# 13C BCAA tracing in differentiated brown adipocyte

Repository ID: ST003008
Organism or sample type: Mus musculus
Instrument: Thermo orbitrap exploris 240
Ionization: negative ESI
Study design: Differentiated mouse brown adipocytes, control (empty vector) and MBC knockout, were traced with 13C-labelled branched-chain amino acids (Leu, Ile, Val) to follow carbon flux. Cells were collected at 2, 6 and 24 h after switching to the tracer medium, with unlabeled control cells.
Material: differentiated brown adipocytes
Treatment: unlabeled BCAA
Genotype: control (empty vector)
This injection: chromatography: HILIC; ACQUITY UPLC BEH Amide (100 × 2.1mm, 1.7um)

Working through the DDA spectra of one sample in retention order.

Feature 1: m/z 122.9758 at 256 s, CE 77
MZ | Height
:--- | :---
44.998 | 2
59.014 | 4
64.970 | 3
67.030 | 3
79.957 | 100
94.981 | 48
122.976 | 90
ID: C2H3O4S-; most likely C2H4O4S as [M-H]-. No structure assigned. Estimated probability 1.00.
Fragment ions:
- 122.976: C2H3O4S- precursor
- 94.981: CH3O3S- loss of CO
Ranked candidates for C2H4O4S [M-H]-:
- Sulfoacetaldehyde, O=CCS(=O)(=O)O, p=0.48
- oxirane-2-sulfonic acid, O=S(=O)(O)C1CO1, p=0.04
- not listed, p=0.48

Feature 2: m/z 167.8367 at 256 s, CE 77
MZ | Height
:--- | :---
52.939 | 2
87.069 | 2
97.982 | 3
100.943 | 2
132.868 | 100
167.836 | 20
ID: No annotation.

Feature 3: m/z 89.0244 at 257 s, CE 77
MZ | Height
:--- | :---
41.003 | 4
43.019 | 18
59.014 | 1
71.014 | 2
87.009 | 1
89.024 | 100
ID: Composition C3H5O3-; not identified further. Estimated probability 1.00.
Fragment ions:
- 89.024: C3H5O3- precursor
- 71.014: C3H3O2- loss of H2O
- 59.014: C2H3O2- loss of CH2O
- 43.019: C2H3O- loss of CH2O2
- 41.003: C2HO- loss of CH4O2

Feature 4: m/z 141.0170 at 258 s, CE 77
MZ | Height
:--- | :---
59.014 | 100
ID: C4H6NaO4-; most likely C4H8O4 as [M+Na-2H]-. No structure assigned. Another ion of the same compound would help confirm this. Estimated probability 0.92.
Fragment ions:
- 59.014: C2H3O2- loss of C2H3NaO2

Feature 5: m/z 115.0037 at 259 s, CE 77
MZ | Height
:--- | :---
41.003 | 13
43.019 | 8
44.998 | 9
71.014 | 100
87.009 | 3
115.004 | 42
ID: Composition C4H3O4-; not identified further. Estimated probability 1.00.
Fragment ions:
- 115.004: C4H3O4- precursor
- 71.014: C3H3O2- loss of CO2
- 44.998: CHO2- loss of C3H2O2
- 43.019: C2H3O- loss of C2O3
- 41.003: C2HO- loss of C2H2O3
